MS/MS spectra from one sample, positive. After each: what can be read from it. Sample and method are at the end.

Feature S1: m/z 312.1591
112.077 77 C6H10NO+
131.049 210 C9H7O+ (C10H15NO2 lost)
138.090 57
141.069 758 C11H9+ (C8H13NO3 lost)
142.072 115
159.045 48 C10H7O2+ (C9H15NO lost)
169.064 999 C12H9O+ (C7H13NO2 lost)
170.069 150
185.098 62
197.060 274 C13H9O2+ (C6H13NO lost)
198.061 47
199.074 206 C13H11O2+ (C6H11NO lost)
227.070 566 C14H11O3+ (C5H11N lost)
228.072 67
What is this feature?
Composition C19H22NO3+; not identified further. Likely class: Benzodioxoles. Observed at 6.5 min.

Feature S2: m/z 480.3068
86.098 159
104.107 909 C5H14NO+
124.999 150 C2H6O4P+
184.073 999 C5H15NO4P+
185.073 46
What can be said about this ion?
Lipid: LPC 15:1 (C23H46NO7P, [M+H]+). Observed at 7.2 min.

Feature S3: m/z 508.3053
104.106 81 C5H14NO+
121.102 76 C9H13+
184.073 129 C5H15NO4P+
265.251 57 C18H33O+
308.297 64 C20H38NO+
367.283 999 C22H39O4+ (C2H8NO4P lost)
368.285 275
What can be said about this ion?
Composition C24H47NO8P+; not identified further. Observed at 7.4 min.

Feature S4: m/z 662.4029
139.110 169 C9H15O+
184.074 369 C5H15NO4P+
185.116 60 C10H17O3+
203.127 143 C10H19O4+
241.140 98
263.233 62
337.278 49
521.384 999 C31H53O6+ (C2H8NO4P lost)
522.387 375
523.397 74 C31H55O6+ (C2H6NO4P lost)
622.027 222
Which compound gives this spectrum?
Composition C33H61NO10P+; not identified further. Likely class: Glycerophospholipids. Observed at 7.4 min.

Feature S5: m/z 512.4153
89.060 386 C4H9O2+
133.086 999 C6H13O3+
134.085 56
135.091 61
177.112 366 C8H17O4+
178.114 85
184.071 62
186.112 47 C9H16NO3+
195.129 54
239.147 54 C10H23O6+
283.176 106 C12H27O7+
327.199 643 C14H31O8+ (C12H27N lost)
328.199 188 C13H30NO8+ (C13H28 lost)
Annotation?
C26H58NO8+; most likely C26H54O8 as [M+NH4]+. No structure assigned. Likely class: Organooxygen compounds. Observed at 7.7 min.
Structure candidates for C26H54O8 [M+NH4]+, most likely first: Dodecylheptaglycol, CCCCCCCCCCCCOCCOCCOCCOCCOCCOCCOCCO 0.38; CCCCCCCCCCC(C)OCCOCCOCCOCCOCCOCCOCCO (in silico) 0.04; CCCCCCCC(CCCC)OCCOCCOCCOCCOCCOCCOCCO 0.04; other 0.54

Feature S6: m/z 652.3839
109.101 127 C8H13+
155.107 75 C9H15O2+
173.116 82 C9H17O3+
229.143 96 C12H21O4+
239.237 64 C16H31O+
242.138 73 C12H20NO4+
313.273 60 C19H37O3+
467.374 999 C28H51O5+ (C3H8NO6P lost)
468.379 331
469.386 43 C28H53O5+ (C3H6NO6P lost)
Best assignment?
Composition C31H59NO11P+; not identified further. Likely class: Glycerophospholipids. Observed at 7.8 min.

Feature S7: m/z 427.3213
69.072 450
119.085 801 C9H11+
121.065 433 C8H9O+
137.096 427 C9H13O+
147.080 968 C10H11O+
149.096 510 C10H13O+
149.130 453
159.113 438
165.090 994 C10H13O2+
175.112 641 C12H15O+
285.187 420 C19H25O2+ (C9H18O lost)
303.197 590 C19H27O3+ (C9H16 lost)
409.312 708 C28H41O2+ (H2O lost)
427.320 999 precursor
Best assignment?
Formula only (level 4): ion C28H43O3+; adduct uncertain. Observed at 7.9 min.

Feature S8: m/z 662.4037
125.096 100 C8H13O+
184.073 108 C5H15NO4P+
203.128 153 C10H19O4+
263.238 68 C18H31O+
306.282 41
521.385 999 C31H53O6+ (C2H8NO4P lost)
522.388 344
523.391 71
622.028 74
Annotation?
Composition C33H61NO10P+; not identified further. Likely class: Glycerophospholipids. Observed at 7.9 min.

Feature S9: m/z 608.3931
109.101 123 C8H13+
155.107 75 C9H15O2+
173.116 76 C9H17O3+
198.147 64
229.142 43 C12H21O4+
239.238 61 C16H31O+
467.372 999 C28H51O5+ (C2H8NO4P lost)
468.376 276
Identity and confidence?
Composition C30H59NO9P+; not identified further. Likely class: Glycerophospholipids. Observed at 8.0 min.

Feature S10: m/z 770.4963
184.071 71
275.198 62 C18H27O2+
293.210 467 C18H29O3+
294.213 74
306.279 61 C20H36NO+
337.274 73 C21H37O3+
367.247 61 C21H35O5+
627.536 61
629.478 999 C39H65O6+ (C2H8NO4P lost)
630.481 445
631.487 104
770.496 40 precursor
Annotation?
Composition C41H73NO10P+; not identified further. Likely class: Glycerophospholipids. Observed at 8.9 min.

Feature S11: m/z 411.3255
145.100 70 C11H13+
147.082 46
173.096 999 C12H13O+
174.099 150
175.112 218 C12H15O+
187.111 51 C13H15O+
191.106 955 C12H15O2+
192.110 136
213.128 67 C15H17O+ (C13H26O lost)
215.144 73 C15H19O+ (C13H24O lost)
393.314 166 C28H41O+ (H2O lost)
394.314 46
411.327 80 precursor
Best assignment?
Composition C28H43O2+; not identified further. Likely class: Steroids and steroid derivatives. Observed at 9.0 min.

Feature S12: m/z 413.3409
145.100 67 C11H13+
173.096 977 C12H13O+
174.099 124
175.112 198 C12H15O+
184.071 57
191.106 999 C12H15O2+
192.110 203
201.125 70 C14H17O+
215.141 71 C15H19O+ (C13H26O lost)
227.142 59 C16H19O+ (C12H26O lost)
395.328 274 C28H43O+ (H2O lost)
396.329 100
411.323 72
413.341 189 precursor
Annotation?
C28H45O2+; most likely C28H44O2 as [M+H]+. No structure assigned. Likely class: Steroids and steroid derivatives. Observed at 9.2 min.
Structure candidates for C28H44O2 [M+H]+, most likely first: CC(C)C(C)CCC(C)C1CCC2C3=C(CCC21C)C1(C)CCC(O)CC1=CC3=O (in silico) 0.20; other 0.80

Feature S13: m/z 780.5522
146.982 70
184.073 999 C5H15NO4P+
185.075 44
597.484 72
721.480 67 C41H70O8P+ (C3H9N lost)
777.573 454
778.571 231
780.550 127 precursor
Which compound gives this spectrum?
[M+H]+ of PC 36:5, C44H78NO8P. Observed at 9.3 min.

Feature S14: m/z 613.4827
81.070 109 C6H9+
109.102 120 C8H13+
121.101 114 C9H13+
133.100 92 C10H13+
149.133 83 C11H17+
177.163 97 C13H21+
259.204 127 C18H27O+
261.220 306 C18H29O+
335.258 359 C21H35O3+
336.259 166
337.274 145 C21H37O3+
539.445 82 C36H59O3+ (C3H6O2 lost)
595.476 108 C39H63O4+ (H2O lost)
613.483 999 precursor
Which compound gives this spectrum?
C39H65O5+; most likely C39H64O5 as [M+H]+. No structure assigned. Likely class: Glycerolipids. Observed at 9.6 min.

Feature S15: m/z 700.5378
244.227 199 C14H30NO2+
259.241 152 C19H31+
276.268 999 C19H34N+
277.271 229
294.280 108 C19H36NO+
310.272 56 C19H36NO2+
340.285 183 C20H38NO3+
502.463 287 C33H60NO2+ (C6H14O7 lost)
503.468 103
504.474 85 C33H62NO2+ (C6H12O7 lost)
520.472 219 C33H62NO3+ (C6H12O6 lost)
521.474 74
682.525 102 C39H72NO8+ (H2O lost)
683.529 52
What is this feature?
[M+H]+ of HexCer 33:2;O3, C39H73NO9. Observed at 9.6 min.

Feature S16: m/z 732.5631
184.073 313
262.253 193 C18H32N+
263.239 81
272.259 78 C16H34NO2+
280.263 340 C18H34NO+
298.274 173 C18H36NO2+
534.490 198 C34H64NO3+ (C6H14O7 lost)
552.500 999 C34H66NO4+ (C6H12O6 lost)
553.504 386
554.507 75
570.510 440
571.511 201
595.472 360
596.476 101
Identity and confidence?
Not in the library, but it fragments like HexCer 34:0;O4 offset by -2.0157 = -H2. 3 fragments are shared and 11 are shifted. Ion C40H78NO10+, neutral C40H77NO10. The formula is firmer than the structure. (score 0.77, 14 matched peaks). Observed at 9.7 min.

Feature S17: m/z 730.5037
184.073 999 C5H15NO4P+
185.076 52
277.217 162 C18H29O2+
589.483 290 C37H65O5+ (C2H8NO4P lost)
590.487 133
595.475 281
728.498 274
728.998 235
730.496 45 precursor
What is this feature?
Composition C39H73NO9P+; not identified further. Likely class: Glycerophospholipids. Observed at 9.7 min.

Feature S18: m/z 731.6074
184.073 999 C5H15NO4P+
185.076 58
339.290 43
What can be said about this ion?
[M+H]+ of SM 36:1;O2, C41H83N2O6P (rule-based lipid annotation). Observed at 9.9 min.

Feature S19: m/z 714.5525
258.243 166 C15H32NO2+
259.243 162 C19H31+
262.253 484 C18H32N+
263.255 103
276.268 999 C19H34N+
277.271 200
294.280 133 C19H36NO+
354.300 141 C21H40NO3+
516.477 357 C34H62NO2+ (C6H14O7 lost)
517.482 132
518.494 91 C34H64NO2+ (C6H12O7 lost)
534.488 252 C34H64NO3+ (C6H12O6 lost)
535.493 103
696.544 123 C40H74NO8+ (H2O lost)
Identity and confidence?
C40H76NO9+; most likely C40H75NO9 as [M+H]+. No structure assigned. Likely class: Sphingolipids. Observed at 9.9 min.

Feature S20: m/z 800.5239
86.097 63 C5H12N+
146.981 464 C2H5NaO4P+
184.073 999
185.077 62
595.469 165
596.478 74
617.454 467
618.457 234
619.456 50
741.449 397 C41H67NaO8P+ (C3H9N lost)
742.453 178
798.563 138
800.521 590 precursor
Annotation?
Composition C44H76NNaO8P+; not identified further. Likely class: Glycerophospholipids. Observed at 10.0 min.

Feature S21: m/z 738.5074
184.071 45
263.236 49 C18H31O+
597.488 999 C39H65O4+ (C2H8NO4P lost)
598.490 435
599.496 107
What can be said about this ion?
Level 3: PE 36:5 | C41H72NO8P | [M+H]+. Observed at 10.1 min.

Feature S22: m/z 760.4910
120.966 76
125.000 41
164.007 222 C2H8NNaO4P+
184.073 999
185.075 60
597.488 129
598.495 47
619.471 200
620.470 81 C40H62NO4+ (CH10NaO4P lost)
717.448 100 C39H67NaO8P+ (C2H5N lost)
718.447 56
758.566 103
760.488 192 precursor
What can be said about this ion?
Composition C41H72NNaO8P+; not identified further. Likely class: Glycerophospholipids. Observed at 10.1 min.

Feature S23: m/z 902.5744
188.091 186 C8H14NO4+
206.101 71 C8H16NO5+
263.237 48 C18H31O+
599.504 999 C39H67O4+
600.507 440
601.514 111
902.577 43 precursor
Identity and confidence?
C47H85NO13P+; most likely C47H84NO13P as [M+H]+. No structure assigned. Likely class: Glycerophospholipids. Observed at 10.1 min.
Structure candidates for C47H84NO13P [M+H]+, most likely first: CCCCCC=CCC=CCCCCCCCC(=O)OCC(COP(=O)(O)OCCNCC1(O)OCC(O)C(O)C1O)OC(=O)CCCCCCCC=CCC=CCCCCC (in silico) 0.22; other 0.78

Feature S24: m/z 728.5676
259.242 144 C19H31+
272.258 186 C16H34NO2+
276.268 999 C19H34N+
277.271 227
294.279 128 C19H36NO+
338.305 50 C21H40NO2+
368.316 154 C22H42NO3+
530.494 291 C35H64NO2+ (C6H14O7 lost)
531.497 126
532.507 80 C35H66NO2+ (C6H12O7 lost)
548.504 196 C35H66NO3+ (C6H12O6 lost)
549.508 81
710.557 109 C41H76NO8+ (H2O lost)
711.561 55
Best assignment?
[M+H]+ of HexCer 35:2;O3, C41H77NO9. Observed at 10.1 min.

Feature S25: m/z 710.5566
247.242 41 C18H31+
259.242 120 C19H31+
264.268 43 C18H34N+
272.257 131 C16H34NO2+
276.268 999 C19H34N+
277.271 190
294.278 110 C19H36NO+
338.306 59 C21H40NO2+
368.315 118 C22H42NO3+
530.495 249 C35H64NO2+ (C6H12O6 lost)
531.500 92
532.508 137 C35H66NO2+ (C6H10O6 lost)
548.503 42 C35H66NO3+ (C6H10O5 lost)
710.558 99 precursor
Identity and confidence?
Composition C41H76NO8+; not identified further. Likely class: Sphingolipids. Observed at 10.2 min.

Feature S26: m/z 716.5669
252.268 217 C17H34N+
264.268 999 C18H34N+
265.272 188
272.258 41 C16H34NO2+
282.278 135 C18H36NO+
506.496 100 C33H64NO2+
518.494 325 C34H64NO2+ (C6H14O7 lost)
519.498 112
520.508 65 C34H66NO2+ (C6H12O7 lost)
536.504 201 C34H66NO3+ (C6H12O6 lost)
537.508 82
698.557 71 C40H76NO8+ (H2O lost)
699.562 41
Best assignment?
C40H78NO9+; most likely C40H77NO9 as [M+H]+. No structure assigned. Likely class: Sphingolipids. Observed at 10.3 min.

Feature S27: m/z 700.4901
121.100 59 C9H13+
135.115 57
184.075 81 C12H10NO+
225.221 51 C15H29O+
264.266 150 C18H34N+
265.271 67
279.269 50 C19H35O+
304.264 58 C20H34NO+
339.289 321 C21H39O3+
340.290 91
518.505 41
559.472 999 C36H63O4+ (C2H8NO4P lost)
560.478 483
561.473 121
What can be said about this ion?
Precursor ion composition C38H71NO8P+; no structure assigned. Observed at 10.3 min.

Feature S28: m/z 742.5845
259.243 145 C19H31+
276.268 999 C19H34N+
277.270 192
286.274 182 C17H36NO2+
290.282 140 C20H36N+
294.279 125 C19H36NO+
382.332 161 C23H44NO3+
544.508 412 C36H66NO2+ (C6H14O7 lost)
545.514 151
546.524 94 C36H68NO2+ (C6H12O7 lost)
562.520 238 C36H68NO3+ (C6H12O6 lost)
563.524 81
724.569 148 C42H78NO8+ (H2O lost)
725.573 61
Identity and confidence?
[M+H]+ of HexCer 36:2;O3, C42H79NO9. Observed at 10.5 min.

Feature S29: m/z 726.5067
184.073 265 C5H15NO4P+
249.226 51
259.237 55
263.239 69 C18H31O+
276.268 244 C19H34N+
277.272 55
337.275 109 C21H37O3+
339.287 72 C21H39O3+
544.512 53
585.489 999 C38H65O4+ (C2H8NO4P lost)
586.493 460
587.497 74
723.560 128
724.567 68
Which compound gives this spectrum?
Composition C40H73NO8P+; not identified further. Likely class: Glycerophospholipids. Observed at 10.5 min.

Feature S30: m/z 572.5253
252.266 137 C17H34N+
254.278 66
264.270 338 C18H34N+
265.252 270 C18H33O+
270.277 115 C17H36NO+
272.257 101 C16H34NO2+
282.278 999 C18H36NO+
283.282 219
300.290 366 C18H38NO2+
301.293 82
536.505 149 C34H66NO3+ (2 H2O lost)
537.508 107
554.512 557 C34H68NO4+ (H2O lost)
555.519 242
What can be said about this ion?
C34H70NO5+; most likely C34H69NO5 as [M+H]+. No structure assigned. Observed at 10.6 min.

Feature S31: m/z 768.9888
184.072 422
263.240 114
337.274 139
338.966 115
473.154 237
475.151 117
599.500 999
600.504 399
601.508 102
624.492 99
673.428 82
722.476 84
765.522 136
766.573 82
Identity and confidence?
No confident match or formula. Observed at 10.8 min.

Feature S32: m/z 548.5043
95.085 51 C7H11+
97.099 63
133.105 61
135.117 60 C10H15+
259.246 88
272.255 149
276.269 999 C19H34N+
277.269 248
294.278 225 C19H36NO+
530.498 103
531.497 63
548.498 67 precursor
Which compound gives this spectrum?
Composition C35H66NO3+; not identified further. Likely class: Sphingolipids. Observed at 10.9 min.

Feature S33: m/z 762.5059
120.966 386
145.997 53 C2H6NNaO3P+
164.008 999 C2H8NNaO4P+
263.238 58 C18H31O+
439.222 121
599.503 555
600.508 232
621.487 779
622.489 366
623.492 66
719.464 484 C39H69NaO8P+ (C2H5N lost)
720.466 208
721.469 51
762.505 842 precursor
Annotation?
C41H74NNaO8P+; most likely C41H74NO8P as [M+Na]+. No structure assigned. Likely class: Glycerophospholipids. Observed at 10.9 min.

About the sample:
Source given for the study: food metagenome
Mass spectrometer: maXis
Preparation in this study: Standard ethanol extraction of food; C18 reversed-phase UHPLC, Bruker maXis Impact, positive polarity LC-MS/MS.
Sample: method: C18 RP-UHPLC, maXis Impact, positive LC-MS/MS; material: Vegetable_curry; extract: ethanol
Study: GFOP - Food - Plate13 complex
